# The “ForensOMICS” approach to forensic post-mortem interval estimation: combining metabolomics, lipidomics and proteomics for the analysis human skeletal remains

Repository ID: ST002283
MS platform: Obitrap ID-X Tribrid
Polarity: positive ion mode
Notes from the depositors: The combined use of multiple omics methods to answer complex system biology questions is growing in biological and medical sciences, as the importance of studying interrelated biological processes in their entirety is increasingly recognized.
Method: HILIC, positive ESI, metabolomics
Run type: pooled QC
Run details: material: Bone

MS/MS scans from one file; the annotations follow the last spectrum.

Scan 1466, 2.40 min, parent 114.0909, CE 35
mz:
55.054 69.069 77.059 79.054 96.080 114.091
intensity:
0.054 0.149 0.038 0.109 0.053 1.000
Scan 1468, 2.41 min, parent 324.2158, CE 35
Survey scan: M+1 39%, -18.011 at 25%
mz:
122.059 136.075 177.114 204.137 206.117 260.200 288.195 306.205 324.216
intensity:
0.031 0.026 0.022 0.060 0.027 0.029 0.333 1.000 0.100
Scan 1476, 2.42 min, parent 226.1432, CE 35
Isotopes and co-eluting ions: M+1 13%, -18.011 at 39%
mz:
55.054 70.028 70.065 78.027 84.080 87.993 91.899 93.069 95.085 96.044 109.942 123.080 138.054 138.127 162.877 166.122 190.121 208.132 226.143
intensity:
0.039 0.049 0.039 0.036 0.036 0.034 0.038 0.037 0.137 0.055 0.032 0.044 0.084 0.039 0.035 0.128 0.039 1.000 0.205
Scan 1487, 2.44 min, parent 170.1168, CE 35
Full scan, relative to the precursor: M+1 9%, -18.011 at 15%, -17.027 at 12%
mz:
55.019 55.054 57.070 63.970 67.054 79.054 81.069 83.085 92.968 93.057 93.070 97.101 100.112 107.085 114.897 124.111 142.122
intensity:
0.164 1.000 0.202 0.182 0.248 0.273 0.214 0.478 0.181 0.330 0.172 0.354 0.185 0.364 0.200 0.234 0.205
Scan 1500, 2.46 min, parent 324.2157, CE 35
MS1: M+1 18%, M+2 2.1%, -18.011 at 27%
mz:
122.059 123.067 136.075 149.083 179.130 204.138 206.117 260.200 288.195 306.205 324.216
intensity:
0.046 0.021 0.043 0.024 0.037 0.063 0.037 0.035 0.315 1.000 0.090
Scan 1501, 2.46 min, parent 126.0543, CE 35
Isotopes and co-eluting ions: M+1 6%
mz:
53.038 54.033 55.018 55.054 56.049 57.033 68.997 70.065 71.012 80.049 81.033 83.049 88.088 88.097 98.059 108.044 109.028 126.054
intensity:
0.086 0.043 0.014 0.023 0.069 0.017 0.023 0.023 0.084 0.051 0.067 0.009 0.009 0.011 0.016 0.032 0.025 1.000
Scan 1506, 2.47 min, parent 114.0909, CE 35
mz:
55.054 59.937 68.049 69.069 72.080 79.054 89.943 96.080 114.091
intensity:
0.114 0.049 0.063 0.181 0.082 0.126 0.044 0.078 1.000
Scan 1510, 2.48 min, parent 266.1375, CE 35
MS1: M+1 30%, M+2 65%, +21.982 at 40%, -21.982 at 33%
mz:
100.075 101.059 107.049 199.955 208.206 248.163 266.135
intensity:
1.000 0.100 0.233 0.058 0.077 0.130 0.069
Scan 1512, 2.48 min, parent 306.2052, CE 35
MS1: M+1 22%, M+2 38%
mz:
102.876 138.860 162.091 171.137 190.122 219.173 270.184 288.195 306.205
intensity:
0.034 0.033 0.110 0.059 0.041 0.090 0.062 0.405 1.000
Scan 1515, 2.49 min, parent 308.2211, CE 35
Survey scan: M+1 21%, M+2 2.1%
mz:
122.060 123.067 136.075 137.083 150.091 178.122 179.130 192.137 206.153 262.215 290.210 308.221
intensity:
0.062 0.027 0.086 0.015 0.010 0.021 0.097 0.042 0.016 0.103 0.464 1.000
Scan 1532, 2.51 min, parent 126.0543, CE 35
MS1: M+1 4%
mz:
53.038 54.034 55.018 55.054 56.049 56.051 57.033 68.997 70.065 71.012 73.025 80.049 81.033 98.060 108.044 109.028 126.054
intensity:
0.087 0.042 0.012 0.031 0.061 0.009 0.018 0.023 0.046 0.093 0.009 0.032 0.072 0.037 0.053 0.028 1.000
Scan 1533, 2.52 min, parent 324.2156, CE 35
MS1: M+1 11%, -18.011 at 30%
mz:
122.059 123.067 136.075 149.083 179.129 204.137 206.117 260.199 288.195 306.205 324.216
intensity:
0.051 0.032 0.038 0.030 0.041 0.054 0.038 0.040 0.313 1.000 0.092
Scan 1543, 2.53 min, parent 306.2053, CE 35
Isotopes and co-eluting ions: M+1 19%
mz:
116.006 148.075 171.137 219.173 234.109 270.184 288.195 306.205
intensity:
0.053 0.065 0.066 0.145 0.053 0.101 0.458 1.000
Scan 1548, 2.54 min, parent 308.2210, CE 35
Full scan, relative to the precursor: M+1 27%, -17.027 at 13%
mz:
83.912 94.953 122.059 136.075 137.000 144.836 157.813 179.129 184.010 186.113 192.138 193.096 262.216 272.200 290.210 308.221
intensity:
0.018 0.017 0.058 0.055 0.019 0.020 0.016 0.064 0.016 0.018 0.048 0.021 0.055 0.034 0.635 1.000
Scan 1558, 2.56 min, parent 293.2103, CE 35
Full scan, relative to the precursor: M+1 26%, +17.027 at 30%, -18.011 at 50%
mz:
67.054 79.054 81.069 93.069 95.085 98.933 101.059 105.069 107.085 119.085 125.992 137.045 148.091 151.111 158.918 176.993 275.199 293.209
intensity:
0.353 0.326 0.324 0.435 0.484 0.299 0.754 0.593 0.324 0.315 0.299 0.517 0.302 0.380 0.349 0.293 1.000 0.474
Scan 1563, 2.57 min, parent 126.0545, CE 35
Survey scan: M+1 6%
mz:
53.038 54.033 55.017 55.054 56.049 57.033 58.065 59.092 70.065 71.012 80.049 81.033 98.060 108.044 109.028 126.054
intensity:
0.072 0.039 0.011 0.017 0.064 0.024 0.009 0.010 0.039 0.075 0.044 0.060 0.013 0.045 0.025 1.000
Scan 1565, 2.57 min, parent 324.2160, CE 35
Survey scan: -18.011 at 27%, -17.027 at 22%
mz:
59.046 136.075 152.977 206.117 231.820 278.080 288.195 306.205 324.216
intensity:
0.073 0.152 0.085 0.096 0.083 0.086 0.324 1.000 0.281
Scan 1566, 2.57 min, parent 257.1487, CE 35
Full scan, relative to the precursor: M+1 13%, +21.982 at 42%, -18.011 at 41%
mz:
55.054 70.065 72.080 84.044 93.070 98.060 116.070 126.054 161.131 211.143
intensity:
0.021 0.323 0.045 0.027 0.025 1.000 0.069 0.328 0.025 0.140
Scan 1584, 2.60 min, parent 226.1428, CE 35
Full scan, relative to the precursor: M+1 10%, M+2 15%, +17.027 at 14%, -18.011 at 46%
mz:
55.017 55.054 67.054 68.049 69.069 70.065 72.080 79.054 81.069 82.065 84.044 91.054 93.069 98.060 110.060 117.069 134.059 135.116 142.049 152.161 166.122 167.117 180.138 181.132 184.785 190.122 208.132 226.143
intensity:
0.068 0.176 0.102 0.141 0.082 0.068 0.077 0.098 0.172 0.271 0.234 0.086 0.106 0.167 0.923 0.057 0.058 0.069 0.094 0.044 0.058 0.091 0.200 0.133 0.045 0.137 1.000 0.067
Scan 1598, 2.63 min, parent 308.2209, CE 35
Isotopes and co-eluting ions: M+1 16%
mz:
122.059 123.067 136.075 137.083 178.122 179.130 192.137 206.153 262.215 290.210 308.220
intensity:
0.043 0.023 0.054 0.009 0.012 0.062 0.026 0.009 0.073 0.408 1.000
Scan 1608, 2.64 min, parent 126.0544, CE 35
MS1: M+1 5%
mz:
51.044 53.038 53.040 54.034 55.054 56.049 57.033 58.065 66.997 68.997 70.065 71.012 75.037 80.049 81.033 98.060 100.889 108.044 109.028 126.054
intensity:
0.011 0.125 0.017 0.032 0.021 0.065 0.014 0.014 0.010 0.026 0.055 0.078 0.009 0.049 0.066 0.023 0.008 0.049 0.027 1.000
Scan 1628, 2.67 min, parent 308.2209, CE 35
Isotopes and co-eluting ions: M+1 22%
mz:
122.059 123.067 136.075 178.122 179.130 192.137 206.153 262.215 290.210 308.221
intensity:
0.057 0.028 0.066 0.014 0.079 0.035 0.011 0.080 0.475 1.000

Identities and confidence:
1466 (114.0909): The ion is C6H12NO+.
Peak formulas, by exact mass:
114.091 C6H12NO+ (precursor)
96.080 C6H10N+
79.054 C6H7+
69.069 C5H9+
55.054 C4H7+
1468 (324.2158): C18H30NO4+; most likely C18H29NO4 as [M+H]+. No structure assigned. (p = 0.99).
Peak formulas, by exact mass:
324.216 C18H30NO4+ (precursor)
306.205 C18H28NO3+
288.195 C18H26NO2+
204.137 C13H18NO+
1476 (226.1432): C12H20NO3+; most likely C12H19NO3 as [M+H]+. No structure assigned. (p = 0.88).
Peak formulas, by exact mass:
226.143 C12H20NO3+ (precursor)
208.132 C12H18NO2+
166.122 C10H16NO+
138.054 C7H8NO2+
123.080 C8H11O+
96.044 C5H6NO+
95.085 C7H11+
70.028 C3H4NO+
1487 (170.1168): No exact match. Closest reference: Azelaic acid, O=C(O)CCCCCCCC(=O)O ([M+H-H2O]+ 171.1016), shifted by -0.9840 (+HN -O). 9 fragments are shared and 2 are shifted. That gives C9H16NO2+. Treat the relationship as a lead only.
Peak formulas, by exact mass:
124.111 C8H14N+
107.085 C8H11+
100.112 C6H14N+
97.101 C7H13+
93.070 C7H9+
83.085 C6H11+
81.069 C6H9+
79.054 C6H7+
67.054 C5H7+
55.054 C4H7+
1500 (324.2157): C18H30NO4+; most likely C18H29NO4 as [M+H]+. No structure assigned. (p = 0.99).
Peak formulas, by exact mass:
324.216 C18H30NO4+ (precursor)
306.205 C18H28NO3+
288.195 C18H26NO2+
204.138 C13H18NO+
136.075 C8H10NO+
122.059 C7H8NO+
1501 (126.0543): C6H8NO2+; most likely C6H7NO2 as [M+H]+. No structure assigned.
Peak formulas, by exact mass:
126.054 C6H8NO2+ (precursor)
109.028 C6H5O2+
108.044 C6H6NO+
98.059 C5H8NO+
83.049 C5H7O+
81.033 C5H5O+
80.049 C5H6N+
71.012 C3H3O2+
70.065 C4H8N+
68.997 C3HO2+
57.033 C3H5O+
56.049 C3H6N+
55.054 C4H7+
55.018 C3H3O+
54.033 C3H4N+
53.038 C4H5+
Possible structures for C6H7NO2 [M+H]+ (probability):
2-methyl-4H-1,4-oxazepin-5-one, CC1=CNC(=O)C=CO1 6%
Cc1occc(=O)c1N (in silico) 4%
Cc1c(N)occc1=O (in silico) 3%
none of these 87%
1506 (114.0909): The ion is C6H12NO+. (p = 1.00).
Peak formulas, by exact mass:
114.091 C6H12NO+ (precursor)
96.080 C6H10N+
79.054 C6H7+
72.080 C4H10N+
69.069 C5H9+
68.049 C4H6N+
55.054 C4H7+
1510 (266.1375): The ion is C14H20NO4+.
Peak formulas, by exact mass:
266.135 C14H20NO4+ (precursor)
107.049 C7H7O+
101.059 C5H9O2+
100.075 C5H10NO+
1512 (306.2052): The ion is C18H28NO3+.
Peak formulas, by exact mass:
306.205 C18H28NO3+ (precursor)
288.195 C18H26NO2+
270.184 C18H24NO+
219.173 C15H23O+
190.122 C12H16NO+
171.137 C10H19O2+
162.091 C10H12NO+
1515 (308.2211): C18H30NO3+; most likely C18H29NO3 as [M+H]+. No structure assigned. (p = 0.99).
Peak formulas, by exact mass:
308.221 C18H30NO3+ (precursor)
290.210 C18H28NO2+
262.215 C17H28NO+
192.137 C12H18NO+
179.130 C11H17NO+•
178.122 C11H16NO+
136.075 C8H10NO+
122.060 C7H8NO+
1532 (126.0543): The ion is C6H8NO2+.
Peak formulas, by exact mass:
126.054 C6H8NO2+ (precursor)
109.028 C6H5O2+
108.044 C6H6NO+
98.060 C5H8NO+
81.033 C5H5O+
80.049 C5H6N+
71.012 C3H3O2+
70.065 C4H8N+
68.997 C3HO2+
57.033 C3H5O+
56.049 C3H6N+
55.054 C4H7+
55.018 C3H3O+
54.034 C3H4N+
53.038 C4H5+
1533 (324.2156): C18H30NO4+; most likely C18H29NO4 as [M+H]+. No structure assigned.
Peak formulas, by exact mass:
324.216 C18H30NO4+ (precursor)
306.205 C18H28NO3+
288.195 C18H26NO2+
204.137 C13H18NO+
122.059 C7H8NO+
1543 (306.2053): The ion is C18H28NO3+. (p = 0.99).
Peak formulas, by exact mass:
306.205 C18H28NO3+ (precursor)
288.195 C18H26NO2+
270.184 C18H24NO+
219.173 C15H23O+
171.137 C10H19O2+
148.075 C9H10NO+
1548 (308.2210): C18H30NO3+; most likely C18H29NO3 as [M+H]+. No structure assigned.
Peak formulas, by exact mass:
308.221 C18H30NO3+ (precursor)
290.210 C18H28NO2+
272.200 C18H26NO+
262.216 C17H28NO+
192.138 C12H18NO+
179.129 C11H17NO+•
136.075 C8H10NO+
122.059 C7H8NO+
1558 (293.2103): The ion is C18H29O3+. (p = 0.96).
Peak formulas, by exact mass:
293.209 C18H29O3+ (precursor)
275.199 C18H27O2+
151.111 C10H15O+
119.085 C9H11+
107.085 C8H11+
105.069 C8H9+
101.059 C5H9O2+
95.085 C7H11+
93.069 C7H9+
81.069 C6H9+
79.054 C6H7+
67.054 C5H7+
1563 (126.0545): The ion is C6H8NO2+.
Peak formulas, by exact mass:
126.054 C6H8NO2+ (precursor)
109.028 C6H5O2+
108.044 C6H6NO+
98.060 C5H8NO+
81.033 C5H5O+
80.049 C5H6N+
71.012 C3H3O2+
70.065 C4H8N+
57.033 C3H5O+
56.049 C3H6N+
55.054 C4H7+
55.017 C3H3O+
54.033 C3H4N+
53.038 C4H5+
1565 (324.2160): C18H30NO4+; most likely C18H29NO4 as [M+H]+. No structure assigned.
Peak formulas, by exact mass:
324.216 C18H30NO4+ (precursor)
306.205 C18H28NO3+
288.195 C18H26NO2+
206.117 C12H16NO2+
136.075 C8H10NO+
1566 (257.1487): C12H21N2O4+; most likely C12H20N2O4 as [M+H]+. No structure assigned.
Peak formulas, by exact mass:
211.143 C11H19N2O2+
126.054 C6H8NO2+
116.070 C5H10NO2+
98.060 C5H8NO+
72.080 C4H10N+
70.065 C4H8N+
Possible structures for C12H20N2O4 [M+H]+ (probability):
CCC(C)C(NC(=O)CN1CCCC1=O)C(=O)O 16%
CCC(C)C(NC(=O)C1CCCN1C=O)C(=O)O (in silico) 12%
none of these 72%
1584 (226.1428): C12H20NO3+; most likely C12H19NO3 as [M+H]+. No structure assigned.
Peak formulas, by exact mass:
226.143 C12H20NO3+ (precursor)
208.132 C12H18NO2+
190.122 C12H16NO+
180.138 C11H18NO+
166.122 C10H16NO+
142.049 C6H8NO3+
135.116 C10H15+
117.069 C9H9+
110.060 C6H8NO+
98.060 C5H8NO+
93.069 C7H9+
91.054 C7H7+
84.044 C4H6NO+
82.065 C5H8N+
81.069 C6H9+
79.054 C6H7+
72.080 C4H10N+
70.065 C4H8N+
69.069 C5H9+
68.049 C4H6N+
67.054 C5H7+
55.054 C4H7+
55.017 C3H3O+
1598 (308.2209): C18H30NO3+; most likely C18H29NO3 as [M+H]+. No structure assigned. (p = 0.99).
Peak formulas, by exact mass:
308.220 C18H30NO3+ (precursor)
290.210 C18H28NO2+
262.215 C17H28NO+
192.137 C12H18NO+
179.130 C11H17NO+•
136.075 C8H10NO+
122.059 C7H8NO+
1608 (126.0544): The ion is C6H8NO2+.
Peak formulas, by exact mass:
126.054 C6H8NO2+ (precursor)
109.028 C6H5O2+
108.044 C6H6NO+
98.060 C5H8NO+
81.033 C5H5O+
80.049 C5H6N+
71.012 C3H3O2+
70.065 C4H8N+
68.997 C3HO2+
57.033 C3H5O+
56.049 C3H6N+
55.054 C4H7+
54.034 C3H4N+
53.038 C4H5+
1628 (308.2209): C18H30NO3+; most likely C18H29NO3 as [M+H]+. No structure assigned. (p = 0.99).
Peak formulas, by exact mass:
308.221 C18H30NO3+ (precursor)
290.210 C18H28NO2+
262.215 C17H28NO+
192.137 C12H18NO+
179.130 C11H17NO+•
136.075 C8H10NO+
122.059 C7H8NO+
